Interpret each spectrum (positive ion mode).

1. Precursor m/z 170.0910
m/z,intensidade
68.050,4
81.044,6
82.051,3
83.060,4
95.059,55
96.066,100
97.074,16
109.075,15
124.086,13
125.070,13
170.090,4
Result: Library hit: 3-methylhistidine; C7H11N3O2; [M+H]+; Cn1cncc1CC(N)C(=O)O. The spectrum does not separate it from 1-Methyl-L-histidine (Cn1cnc(CC(N)C(=O)O)c1). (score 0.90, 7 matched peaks). RT 0.2 min.
Fragment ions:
170.090: precursor
109.075: C6H9N2+ (CH3NO2 lost)
97.074: C5H9N2+ (C2H3NO2 lost)
95.059: C5H7N2+ (C2H5NO2 lost)
83.060: C4H7N2+ (C3H5NO2 lost)
81.044: C4H5N2+ (C3H7NO2 lost)

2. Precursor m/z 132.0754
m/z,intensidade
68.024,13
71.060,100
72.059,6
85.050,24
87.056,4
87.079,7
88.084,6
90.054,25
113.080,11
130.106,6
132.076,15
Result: C4H10N3O2+; most likely C4H9N3O2 as [M+H]+. No structure assigned. Estimated probability 1.00. RT 0.3 min.
Fragment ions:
132.076: precursor
90.054: C3H8NO2+ (CH2N2 lost)
71.060: C3H7N2+ (CH3NO2 lost)
Ranked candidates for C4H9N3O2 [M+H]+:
Creatine, CN(CC(=O)O)C(=N)N: 0.23
2-carbamimidamidopropanoic acid, CC(NC(=N)N)C(=O)O: 0.04
(N,N-dimethylcarbamimidoyl)carbamic acid, CN(C)C(=N)NC(=O)O: 0.03
(2-amino-2-iminoethyl)-methylcarbamic acid, CN(CC(=N)N)C(=O)O: 0.03
other: 0.67

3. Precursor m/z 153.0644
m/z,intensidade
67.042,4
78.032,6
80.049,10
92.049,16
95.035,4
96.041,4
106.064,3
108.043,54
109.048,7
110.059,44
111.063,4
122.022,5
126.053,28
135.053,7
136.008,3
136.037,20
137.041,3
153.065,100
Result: C7H8N2O2, seen as [M+H]+; assigned to N1-Methyl-2-pyridone-5-carboxamide, Cn1cc(C(N)=O)ccc1=O. Likely class: Pyridines and derivatives. Estimated probability 0.97. RT 0.4 min.
Fragment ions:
153.065: precursor
136.037: C7H6NO2+ (NH3 lost)
135.053: C7H7N2O+ (H2O lost)
126.053: C6H8NO2+ (HCN lost)
122.022: C6H4NO2+ (CH5N lost)
110.059: C6H8NO+ (HNCO lost)
108.043: C6H6NO+ (CH3NO lost)
92.049: C6H6N+ (CH3NO2 lost)
80.049: C5H6N+ (C2H3NO2 lost)
78.032: C5H4N+ (C2H5NO2 lost)
Ranked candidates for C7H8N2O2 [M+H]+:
N1-Methyl-2-pyridone-5-carboxamide, Cn1cc(C(N)=O)ccc1=O: 0.97
other: 0.03

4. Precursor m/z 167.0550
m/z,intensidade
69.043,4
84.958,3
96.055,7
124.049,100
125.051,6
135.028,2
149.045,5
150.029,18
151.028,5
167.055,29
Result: C6H7N4O2+; most likely C6H6N4O2 as [M+H]+. No structure assigned. Estimated probability 1.00. RT 0.4 min.
Fragment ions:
167.055: precursor
150.029: C6H4N3O2+ (NH3 lost)
149.045: C6H5N4O+ (H2O lost)
124.049: C5H6N3O+ (HNCO lost)
96.055: C4H6N3+ (C2HNO2 lost)
Ranked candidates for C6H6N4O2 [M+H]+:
7-methylxanthine, Cn1cnc2nc(O)nc(O)c21: 0.12
Cn1c(O)nc(O)c2ncnc1-2 (in silico): 0.05
other: 0.83

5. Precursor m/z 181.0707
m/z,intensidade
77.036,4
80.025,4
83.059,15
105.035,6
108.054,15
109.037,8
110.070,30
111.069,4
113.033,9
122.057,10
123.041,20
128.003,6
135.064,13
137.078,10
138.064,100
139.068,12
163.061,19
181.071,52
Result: Level 3: C7H8N4O2 | [M+H]+ | Theobromine or isomer | Cn1cnc2c1c(=O)[nH]c(=O)n2C. Belongs to Organoheterocyclic compounds > Imidazopyrimidines. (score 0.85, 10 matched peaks). RT 0.7 min.
Fragment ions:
181.071: precursor
163.061: C7H7N4O+ (H2O lost)
138.064: C6H8N3O+ (HNCO lost)
135.064: C6H7N4+ (CH2O2 lost)
113.033: C4H5N2O2+ (C3H4N2 lost)
110.070: C5H8N3+ (C2HNO2 lost)
108.054: C5H6N3+ (C2H3NO2 lost)
83.059: C4H7N2+ (C3H2N2O2 lost)

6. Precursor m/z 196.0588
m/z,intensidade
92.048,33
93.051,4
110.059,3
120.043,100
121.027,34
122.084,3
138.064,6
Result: C9H10NO4+; most likely C9H9NO4 as [M+H]+. No structure assigned. Likely class: Benzene and substituted derivatives. Estimated probability 0.98. RT 0.7 min.
Fragment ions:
121.027: C7H5O2+ (C2H5NO2 lost)
120.043: C7H6NO+ (C2H4O3 lost)
92.048: C6H6N+
Ranked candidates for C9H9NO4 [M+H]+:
2-(4-aminobenzoyl)oxyacetic acid, Nc1ccc(C(=O)OCC(=O)O)cc1 (in silico): 0.13
other: 0.87

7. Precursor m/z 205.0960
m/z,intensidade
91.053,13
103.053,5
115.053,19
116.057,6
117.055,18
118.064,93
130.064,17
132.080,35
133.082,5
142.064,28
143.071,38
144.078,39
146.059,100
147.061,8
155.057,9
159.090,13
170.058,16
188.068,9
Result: Neutral formula C11H12N2O2 ([M+H]+); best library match Tryptophan, SMILES NC(Cc1c[nH]c2ccccc12)C(=O)O. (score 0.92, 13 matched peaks). RT 0.9 min.
Fragment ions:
188.068: C11H10NO2+ (NH3 lost)
170.058: C11H8NO+ (H2O + NH3 lost)
159.090: C10H11N2+ tryptophan immonium
146.059: C9H8NO+ (C2H5NO lost)
144.078: C10H10N+ (CH3NO2 lost)
143.071: C10H9N+•
142.064: C10H8N+ (CH5NO2 lost)
132.080: C9H10N+ from *Cc1c[nH]c2ccccc12
130.064: C9H8N+ indolylmethyl (quinolinium)
118.064: C8H8N+ from *c1c[nH]c2ccccc12
117.055: C8H7N+•
115.053: C9H7+ (C2H6N2O2 lost)
91.053: C7H7+

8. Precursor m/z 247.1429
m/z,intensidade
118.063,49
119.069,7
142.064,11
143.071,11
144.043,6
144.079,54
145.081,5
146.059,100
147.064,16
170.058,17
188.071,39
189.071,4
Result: Composition C14H19N2O2+; not identified further. Likely class: Carboxylic acids and derivatives. Estimated probability 1.00. RT 1.3 min.
Fragment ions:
170.058: C11H8NO+ (C3H11NO lost)
146.059: C9H8NO+
144.079: C10H10N+
144.043: C9H6NO+
143.071: C10H9N+•
142.064: C10H8N+
118.063: C8H8N+

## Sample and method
Organism: Homo sapiens
Mass spectrometer: maXis
This injection: treatment: storage in freezer for 3 months; material: urine
Project: Urine Storage Study 5.16.22
